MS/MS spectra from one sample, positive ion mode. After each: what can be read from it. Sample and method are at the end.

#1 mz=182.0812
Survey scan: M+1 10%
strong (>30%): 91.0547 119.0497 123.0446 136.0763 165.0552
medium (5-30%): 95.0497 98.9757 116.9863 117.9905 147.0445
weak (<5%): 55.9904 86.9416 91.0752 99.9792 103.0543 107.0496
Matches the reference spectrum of Tyrosine. Formula C9H11NO3, ion [M+H]+, structure NC(Cc1ccc(O)cc1)C(=O)O. Class: Organic acids and derivatives > Carboxylic acids and derivatives. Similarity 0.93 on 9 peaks. RT 5.5 min. CE 35.
Peaks:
  91.0547 = C7H7+
  95.0497 = C6H7O+
  103.0543 = C8H7+
  107.0496 = C7H7O+
  119.0497 = C8H7O+
  123.0446 = C7H7O2+
  136.0763 = C8H10NO+
  147.0445 = C9H7O2+
  165.0552 = C9H9O3+

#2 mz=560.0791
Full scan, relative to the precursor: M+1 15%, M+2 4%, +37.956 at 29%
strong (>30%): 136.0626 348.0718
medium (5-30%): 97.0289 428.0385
Adenosine 5'-diphosphoribose, Nc1ncnc2c1ncn2C1OC(COP(=O)(O)OP(=O)(O)OCC(O)C(O)C(O)C=O)C(O)C1O or a close isomer (C15H23N5O14P2, [M+H]+). Likely class: Purine nucleotides. RT 6.0 min. CE 35.
Peaks:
  97.0289 = C5H5O2+
  136.0626 = C5H6N5+
  428.0385 = C10H16N5O10P2+
Chance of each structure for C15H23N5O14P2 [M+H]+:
  0.13 Adenosine 5'-diphosphoribose, Nc1ncnc2c1ncn2C1OC(COP(=O)(O)OP(=O)(O)OCC2OC(O)C(O)C2O)C(O)C1O
  0.87 not listed

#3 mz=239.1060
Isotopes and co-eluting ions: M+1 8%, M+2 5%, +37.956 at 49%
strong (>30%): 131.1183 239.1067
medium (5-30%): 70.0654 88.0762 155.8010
4-(2-Hydroxyethyl)-1-piperazineethanesulfonic acid, O=S(=O)(O)CCN1CCN(CCO)CC1; C8H18N2O4S, [M+H]+. No standard was run. Likely class: Diazinanes. RT 5.5 min. CE 35.
Peaks:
  70.0654 = C4H8N+
  88.0762 = C4H10NO+
  131.1183 = C6H15N2O+
  239.1067 = precursor
Chance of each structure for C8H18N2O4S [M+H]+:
  0.96 4-(2-Hydroxyethyl)-1-piperazineethanesulfonic acid, O=S(=O)(O)CCN1CCN(CCO)CC1
  0.04 not listed

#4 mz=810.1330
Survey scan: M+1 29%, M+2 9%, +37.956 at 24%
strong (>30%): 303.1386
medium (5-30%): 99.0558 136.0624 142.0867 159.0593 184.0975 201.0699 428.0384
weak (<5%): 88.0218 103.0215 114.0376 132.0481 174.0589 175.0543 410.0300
[M+H]+ of Acetyl-CoA (C23H38N7O17P3S); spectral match. CC(=O)SCCNC(=O)CCNC(=O)C(O)C(C)(C)COP(=O)(O)OP(=O)(O)OCC1OC(n2cnc3c(N)ncnc32)C(O)C1OP(=O)(O)O. (Lipids and lipid-like molecules / Fatty Acyls). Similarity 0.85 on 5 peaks. RT 5.9 min. CE 35.
Peaks:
  136.0624 = C5H6N5+ protonated adenine
  159.0593 = C6H11N2OS+

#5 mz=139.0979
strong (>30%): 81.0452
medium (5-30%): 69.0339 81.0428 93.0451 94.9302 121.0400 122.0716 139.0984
Ion formula C6H11N4+; adduct and structure open. RT 6.0 min. CE 35.
Peaks:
  81.0452 = C4H5N2+
  93.0451 = C5H5N2+
  122.0716 = C6H8N3+
  139.0984 = precursor

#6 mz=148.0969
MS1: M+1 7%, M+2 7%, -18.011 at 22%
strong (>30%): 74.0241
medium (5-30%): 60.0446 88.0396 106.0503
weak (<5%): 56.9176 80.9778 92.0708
Ion formula C6H14NO3+; adduct and structure open. Likely class: Carboxylic acids and derivatives. RT 5.5 min. CE 35.
Peaks:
  60.0446 = C2H6NO+
  74.0241 = C2H4NO2+
  88.0396 = C3H6NO2+
  106.0503 = C3H8NO3+

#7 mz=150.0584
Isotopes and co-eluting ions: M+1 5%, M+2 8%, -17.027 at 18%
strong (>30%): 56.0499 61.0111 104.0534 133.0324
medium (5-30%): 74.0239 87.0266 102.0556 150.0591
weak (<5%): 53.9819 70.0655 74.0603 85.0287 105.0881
[M+H]+ of Methionine (C5H11NO2S); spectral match. CSCCC(N)C(=O)O. Compound class: Carboxylic acids and derivatives. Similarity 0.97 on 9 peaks. RT 5.2 min. CE 35.
Peaks:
  56.0499 = C3H6N+
  61.0111 = C2H5S+
  74.0239 = C2H4NO2+
  74.0603 = C3H8NO+
  85.0287 = C4H5O2+
  87.0266 = C4H7S+
  102.0556 = C4H8NO2+
  104.0534 = C4H10NS+
  133.0324 = C5H9O2S+
  150.0591 = precursor

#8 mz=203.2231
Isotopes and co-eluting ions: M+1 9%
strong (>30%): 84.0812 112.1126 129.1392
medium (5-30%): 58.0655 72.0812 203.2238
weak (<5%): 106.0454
Putatively Spermine (C10H26N4, [M+H]+): NCCCNCCCCNCCCN. Belongs to Organonitrogen compounds. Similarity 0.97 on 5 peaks. RT 5.8 min. CE 35.
Peaks:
  58.0655 = C3H8N+
  72.0812 = C4H10N+
  84.0812 = C5H10N+
  129.1392 = C7H17N2+
  203.2238 = precursor

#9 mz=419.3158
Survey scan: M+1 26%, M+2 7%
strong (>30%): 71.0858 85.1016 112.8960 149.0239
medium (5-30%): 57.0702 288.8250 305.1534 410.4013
Ion C26H43O4+, likely [M+H]+ of C26H42O4; structure open. Likely class: Benzene and substituted derivatives. RT 5.9 min. CE 35.
Peaks:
  57.0702 = C4H9+
  71.0858 = C5H11+
  85.1016 = C6H13+
  149.0239 = C8H5O3+
Chance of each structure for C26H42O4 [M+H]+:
  0.30 Diisononyl phthalate, CC(C)CCCCCCOC(=O)c1ccccc1C(=O)OCCCCCCC(C)C
  0.06 Bis(3,5,5-trimethylhexyl) phthalate, CC(CCOC(=O)c1ccccc1C(=O)OCCC(C)CC(C)(C)C)CC(C)(C)C
  0.04 Dinonyl phthalate, CCCCCCCCCOC(=O)c1ccccc1C(=O)OCCCCCCCCC
  0.03 Octyl decyl phthalate, CCCCCCCCCCOC(=O)c1ccccc1C(=O)OCCCCCCCC
  0.57 not listed

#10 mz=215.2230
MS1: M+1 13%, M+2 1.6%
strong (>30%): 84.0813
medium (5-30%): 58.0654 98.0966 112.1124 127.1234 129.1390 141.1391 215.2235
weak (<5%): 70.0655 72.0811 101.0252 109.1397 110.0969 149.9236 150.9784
Ion C11H27N4+, likely [M+H]+ of C11H26N4; structure open. Likely class: Organonitrogen compounds. RT 5.7 min. CE 35.
Peaks:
  58.0654 = C3H8N+
  72.0811 = C4H10N+
  84.0813 = C5H10N+
  98.0966 = C6H12N+
  110.0969 = C7H12N+
  112.1124 = C7H14N+
  127.1234 = C7H15N2+
  129.1390 = C7H17N2+
  141.1391 = C8H17N2+
  215.2235 = precursor
Chance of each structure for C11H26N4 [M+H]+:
  0.23 C=NCCCNCCCCNCCCN
  0.06 1,4,8,12-tetrazacyclopentadecane, C1CNCCCNCCNCCCNC1
  0.04 1,4,7,11-tetrazacyclopentadecane, C1CCNCCNCCNCCCNC1
  0.67 not listed

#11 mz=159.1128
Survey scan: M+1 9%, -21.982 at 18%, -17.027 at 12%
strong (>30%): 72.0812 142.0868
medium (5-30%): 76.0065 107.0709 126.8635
Ion C7H15N2O2+, likely [M+H]+ of C7H14N2O2; structure open. RT 5.7 min. CE 35.
Peaks:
  72.0812 = C4H10N+
  142.0868 = C7H12NO2+
Chance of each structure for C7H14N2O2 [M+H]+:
  0.07 2-[acetyl(methyl)amino]butanamide, CCC(C(N)=O)N(C)C(C)=O
  0.03 2-[acetyl(propan-2-yl)amino]acetamide, CC(=O)N(CC(N)=O)C(C)C
  0.90 not listed

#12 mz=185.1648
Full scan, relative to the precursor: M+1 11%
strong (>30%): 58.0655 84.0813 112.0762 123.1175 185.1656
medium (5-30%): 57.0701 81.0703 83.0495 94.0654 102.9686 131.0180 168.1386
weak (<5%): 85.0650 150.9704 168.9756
Ion formula C10H21N2O+; adduct and structure open. RT 5.5 min. CE 35.
Peaks:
  57.0701 = C4H9+
  58.0655 = C3H8N+
  81.0703 = C6H9+
  83.0495 = C5H7O+
  84.0813 = C5H10N+
  85.0650 = C5H9O+
  94.0654 = C6H8N+
  112.0762 = C6H10NO+
  123.1175 = C9H15+
  168.1386 = C10H18NO+
  185.1656 = precursor

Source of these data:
Organism: Vibrio cholerae
Acquired on: Thermo Fusion Orbitrap
This injection: method: hilic pos; strain: N16961 background; material: bacterial cells; sample source: Bacterial origin; factor: mutanat
Project: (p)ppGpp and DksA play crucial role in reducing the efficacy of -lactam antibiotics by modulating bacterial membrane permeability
